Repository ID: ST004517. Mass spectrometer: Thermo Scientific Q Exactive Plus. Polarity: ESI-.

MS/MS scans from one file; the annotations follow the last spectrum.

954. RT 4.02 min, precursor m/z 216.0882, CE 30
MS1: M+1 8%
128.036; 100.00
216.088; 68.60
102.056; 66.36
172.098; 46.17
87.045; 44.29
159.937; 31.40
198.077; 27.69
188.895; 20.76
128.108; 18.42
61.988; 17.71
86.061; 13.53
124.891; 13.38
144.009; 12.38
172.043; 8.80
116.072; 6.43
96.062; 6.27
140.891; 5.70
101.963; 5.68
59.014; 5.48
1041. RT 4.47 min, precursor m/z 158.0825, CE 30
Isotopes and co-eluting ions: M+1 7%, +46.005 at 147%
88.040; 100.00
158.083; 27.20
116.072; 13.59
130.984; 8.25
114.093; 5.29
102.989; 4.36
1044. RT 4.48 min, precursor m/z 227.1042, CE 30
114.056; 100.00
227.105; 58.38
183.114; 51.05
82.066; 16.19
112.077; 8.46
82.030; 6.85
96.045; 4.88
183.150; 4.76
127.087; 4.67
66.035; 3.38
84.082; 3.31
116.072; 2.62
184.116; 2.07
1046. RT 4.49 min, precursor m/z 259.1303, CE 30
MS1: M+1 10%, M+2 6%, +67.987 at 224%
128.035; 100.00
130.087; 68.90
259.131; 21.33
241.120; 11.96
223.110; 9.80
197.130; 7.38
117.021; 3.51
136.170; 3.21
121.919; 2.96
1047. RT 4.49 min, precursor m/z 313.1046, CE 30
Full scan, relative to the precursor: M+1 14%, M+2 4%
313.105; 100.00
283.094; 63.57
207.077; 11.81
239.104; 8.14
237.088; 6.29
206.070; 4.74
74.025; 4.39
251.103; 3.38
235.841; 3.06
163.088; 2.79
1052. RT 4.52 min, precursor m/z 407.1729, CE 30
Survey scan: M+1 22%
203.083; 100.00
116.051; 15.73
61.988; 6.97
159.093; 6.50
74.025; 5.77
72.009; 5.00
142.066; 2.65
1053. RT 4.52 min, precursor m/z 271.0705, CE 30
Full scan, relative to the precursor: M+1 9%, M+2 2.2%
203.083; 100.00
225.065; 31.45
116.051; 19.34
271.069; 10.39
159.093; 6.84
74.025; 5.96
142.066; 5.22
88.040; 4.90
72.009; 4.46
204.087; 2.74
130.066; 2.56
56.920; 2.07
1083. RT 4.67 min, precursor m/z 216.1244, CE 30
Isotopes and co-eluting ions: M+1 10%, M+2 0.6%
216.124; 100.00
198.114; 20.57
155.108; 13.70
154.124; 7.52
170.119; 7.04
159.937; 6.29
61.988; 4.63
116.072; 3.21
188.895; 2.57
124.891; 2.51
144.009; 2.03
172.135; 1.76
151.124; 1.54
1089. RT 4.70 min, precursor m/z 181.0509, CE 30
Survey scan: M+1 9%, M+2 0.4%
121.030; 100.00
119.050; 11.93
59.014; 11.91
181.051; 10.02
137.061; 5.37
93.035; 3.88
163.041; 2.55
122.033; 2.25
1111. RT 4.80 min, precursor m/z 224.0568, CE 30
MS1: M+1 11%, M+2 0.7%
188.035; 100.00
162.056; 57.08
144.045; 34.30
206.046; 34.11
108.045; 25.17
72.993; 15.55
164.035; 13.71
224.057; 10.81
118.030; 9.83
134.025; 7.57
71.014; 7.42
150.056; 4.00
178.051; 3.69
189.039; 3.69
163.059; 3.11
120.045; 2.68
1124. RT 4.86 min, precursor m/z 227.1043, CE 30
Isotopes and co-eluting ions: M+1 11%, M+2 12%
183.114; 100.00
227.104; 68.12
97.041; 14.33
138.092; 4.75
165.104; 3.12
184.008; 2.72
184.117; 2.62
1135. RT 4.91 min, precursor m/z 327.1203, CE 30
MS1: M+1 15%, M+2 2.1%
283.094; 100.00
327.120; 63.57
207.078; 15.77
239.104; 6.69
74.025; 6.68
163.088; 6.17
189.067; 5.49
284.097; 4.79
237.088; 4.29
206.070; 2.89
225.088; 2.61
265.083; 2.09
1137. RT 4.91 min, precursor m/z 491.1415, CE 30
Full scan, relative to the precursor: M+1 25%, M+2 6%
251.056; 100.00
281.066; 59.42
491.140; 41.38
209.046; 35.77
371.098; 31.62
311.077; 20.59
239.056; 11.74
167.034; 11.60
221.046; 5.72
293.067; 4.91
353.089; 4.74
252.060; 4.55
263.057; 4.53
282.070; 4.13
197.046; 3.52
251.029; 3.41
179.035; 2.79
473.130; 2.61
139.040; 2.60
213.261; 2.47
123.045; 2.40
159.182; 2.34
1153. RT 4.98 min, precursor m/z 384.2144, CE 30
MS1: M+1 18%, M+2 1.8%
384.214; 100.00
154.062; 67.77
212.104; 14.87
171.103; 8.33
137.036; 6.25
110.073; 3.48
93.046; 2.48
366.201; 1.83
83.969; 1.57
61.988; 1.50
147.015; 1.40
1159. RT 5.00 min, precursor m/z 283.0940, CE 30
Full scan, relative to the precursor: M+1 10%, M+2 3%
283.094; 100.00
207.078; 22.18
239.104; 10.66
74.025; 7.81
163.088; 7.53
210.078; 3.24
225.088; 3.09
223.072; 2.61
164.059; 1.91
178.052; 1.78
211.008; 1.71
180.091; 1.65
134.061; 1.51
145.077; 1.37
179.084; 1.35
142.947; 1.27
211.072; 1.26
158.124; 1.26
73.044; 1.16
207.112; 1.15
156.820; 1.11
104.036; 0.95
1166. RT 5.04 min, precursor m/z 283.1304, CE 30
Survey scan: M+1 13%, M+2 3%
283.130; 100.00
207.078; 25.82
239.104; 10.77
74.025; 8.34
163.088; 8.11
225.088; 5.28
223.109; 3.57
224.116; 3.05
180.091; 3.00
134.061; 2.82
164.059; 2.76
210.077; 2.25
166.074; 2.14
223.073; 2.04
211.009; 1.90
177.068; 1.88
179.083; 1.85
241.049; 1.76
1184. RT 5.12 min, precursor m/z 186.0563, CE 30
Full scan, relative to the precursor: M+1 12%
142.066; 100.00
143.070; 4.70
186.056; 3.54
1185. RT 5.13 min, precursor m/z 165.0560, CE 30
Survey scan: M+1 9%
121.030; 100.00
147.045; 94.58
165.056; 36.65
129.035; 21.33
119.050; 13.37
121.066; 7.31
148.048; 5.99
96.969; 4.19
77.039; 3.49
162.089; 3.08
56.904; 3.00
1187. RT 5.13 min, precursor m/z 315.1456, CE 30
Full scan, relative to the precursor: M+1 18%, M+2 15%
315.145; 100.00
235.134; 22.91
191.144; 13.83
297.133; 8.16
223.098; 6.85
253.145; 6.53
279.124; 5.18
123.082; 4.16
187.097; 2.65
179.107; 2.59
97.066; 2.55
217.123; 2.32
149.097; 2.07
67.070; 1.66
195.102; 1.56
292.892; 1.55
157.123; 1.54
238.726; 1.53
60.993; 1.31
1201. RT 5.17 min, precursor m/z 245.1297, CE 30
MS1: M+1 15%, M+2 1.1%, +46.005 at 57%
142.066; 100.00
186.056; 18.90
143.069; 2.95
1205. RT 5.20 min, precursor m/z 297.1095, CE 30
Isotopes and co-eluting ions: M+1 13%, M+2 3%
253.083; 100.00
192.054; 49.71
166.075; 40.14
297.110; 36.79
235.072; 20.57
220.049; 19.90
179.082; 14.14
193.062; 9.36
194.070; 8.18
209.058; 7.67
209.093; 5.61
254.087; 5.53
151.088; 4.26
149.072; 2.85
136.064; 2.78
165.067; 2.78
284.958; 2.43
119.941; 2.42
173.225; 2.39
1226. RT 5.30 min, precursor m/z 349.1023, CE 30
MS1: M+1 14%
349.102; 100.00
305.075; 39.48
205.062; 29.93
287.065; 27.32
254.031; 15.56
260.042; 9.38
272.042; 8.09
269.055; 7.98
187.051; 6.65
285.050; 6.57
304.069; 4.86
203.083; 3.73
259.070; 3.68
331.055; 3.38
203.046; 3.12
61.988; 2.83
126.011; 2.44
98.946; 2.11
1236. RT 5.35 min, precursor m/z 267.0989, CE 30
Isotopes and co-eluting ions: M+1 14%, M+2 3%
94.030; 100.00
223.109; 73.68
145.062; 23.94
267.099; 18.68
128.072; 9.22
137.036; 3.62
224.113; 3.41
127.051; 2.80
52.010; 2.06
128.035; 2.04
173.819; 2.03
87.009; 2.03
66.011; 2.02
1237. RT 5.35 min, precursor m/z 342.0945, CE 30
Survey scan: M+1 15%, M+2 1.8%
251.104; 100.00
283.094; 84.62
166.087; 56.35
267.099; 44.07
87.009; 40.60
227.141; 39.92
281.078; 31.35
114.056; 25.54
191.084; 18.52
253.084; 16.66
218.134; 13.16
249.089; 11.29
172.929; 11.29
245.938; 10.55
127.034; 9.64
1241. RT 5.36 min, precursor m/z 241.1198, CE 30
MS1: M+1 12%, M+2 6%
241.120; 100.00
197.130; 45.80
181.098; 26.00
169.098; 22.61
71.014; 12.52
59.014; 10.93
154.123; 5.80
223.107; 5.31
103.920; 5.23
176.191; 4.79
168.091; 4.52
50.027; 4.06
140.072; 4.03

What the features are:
954 (216.0882): Ion formula C9H14NO5-; adduct and structure open. Likely class: Carboxylic acids and derivatives.
1041 (158.0825): Ion C7H12NO3-, likely [M-H]- of C7H13NO3; structure open. (p = 0.92)
1044 (227.1042): Ion formula C10H15N2O4-; adduct and structure open. Likely class: Carboxylic acids and derivatives. May be an in-source fragment.
1046 (259.1303): Ion formula C11H19N2O5-; adduct and structure open. Likely class: Carboxylic acids and derivatives. (p = 1.00)
1047 (313.1046): Ion C13H17N2O7-, likely [M-H]- of C13H18N2O7; structure open.
Chance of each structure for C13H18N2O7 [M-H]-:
20% COC1=C(NCC(=O)O)CC(=CO)C=C1NC(CO)C(=O)O
80% none of these
1052 (407.1729): Ion formula C22H23N4O4-; adduct and structure open. Likely class: Carboxylic acids and derivatives.
1053 (271.0705): Ion formula C12H12N2NaO4-; adduct and structure open. Another ion of the same compound would help confirm this. (p = 0.92)
1083 (216.1244): Ion formula C10H18NO4-; adduct and structure open. Likely class: Carboxylic acids and derivatives.
1089 (181.0509): Ion formula C9H9O4-; adduct and structure open.
1111 (224.0568): Ion formula C10H10NO5-; adduct and structure open.
1124 (227.1043): Ion C10H15N2O4-, likely [M-H]- of C10H16N2O4; structure open. Likely class: Carboxylic acids and derivatives.
Chance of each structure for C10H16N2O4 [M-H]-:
14% CC(C)CC1NC(=O)C(CC(=O)O)NC1=O
8% 2-(5-butan-2-yl-3,6-dioxopiperazin-2-yl)acetic acid, CCC(C)C1NC(=O)C(CC(=O)O)NC1=O (in silico)
78% none of these
1135 (327.1203): Ion C14H19N2O7-, likely [M-H]- of C14H20N2O7; structure open. Likely class: Carboxylic acids and derivatives. (p = 0.99).
Chance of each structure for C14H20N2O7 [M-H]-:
23% COC1=C(NC(C(=O)O)C(C)O)CC(CO)=CC1=NCC(=O)O
77% none of these
1137 (491.1415): Ion C20H27O14-, likely [M-H]- of C20H28O14; structure open. Likely class: Organooxygen compounds.
Chance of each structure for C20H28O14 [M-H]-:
49% CC(=O)c1c(O)c(C2OC(CO)C(O)C(O)C2O)c(O)c(C2OC(CO)C(O)C(O)C2O)c1O
51% none of these
1153 (384.2144): Ion C18H30N3O6-, likely [M-H]- of C18H31N3O6; structure open. Likely class: Carboxylic acids and derivatives.
1159 (283.0940): Ion formula C12H15N2O6-; adduct and structure open. Likely class: Carboxylic acids and derivatives.
1166 (283.1304): Best ion formula, uncertain: C13H19N2O5-. Another ion of the same compound would help confirm this.
1184 (186.0563): Ion C11H8NO2-, likely [M-H]- of C11H9NO2; structure open. Likely class: Indoles and derivatives. (p = 0.98).
Chance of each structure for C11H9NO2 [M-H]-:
41% Indoleacrylic acid, O=C(O)C=Cc1c[nH]c2ccccc12
4% 1-methyl-1,4-dihydrofuro[3,4-b]indol-3-one, CC1OC(=O)c2[nH]c3ccccc3c21
55% none of these
1185 (165.0560): Ion formula C9H9O3-; adduct and structure open. (p = 1.00)
1187 (315.1456): Ion C15H23O7-, likely [M-H]- of C15H24O7; structure open. (p = 0.99)
1201 (245.1297): Fragment formulas: 186.056 C11H8NO2-, 142.066 C10H8N-. Ion formula C14H17N2O2-; adduct and structure open. (p = 1.00)
1205 (297.1095): Best ion formula, uncertain: C13H17N2O6-.
1226 (349.1023): Ion C14H18N2NaO7-, likely [M+Na-2H]- of C14H20N2O7; structure open. Likely class: Carboxylic acids and derivatives. Another ion of the same compound would help confirm this.
1236 (267.0989): Ion formula C12H15N2O5-; adduct and structure open. Likely class: Carboxylic acids and derivatives. (p = 1.00)
1237 (342.0945): Formula only (level 4): C13H17N3O8, [M-H]-.
1241 (241.1198): Main product ions: 197.130 C10H17N2O2-, 181.098 C9H13N2O2-, 169.098 C8H13N2O2-. Ion formula C11H17N2O4-; adduct and structure open. (p = 1.00)
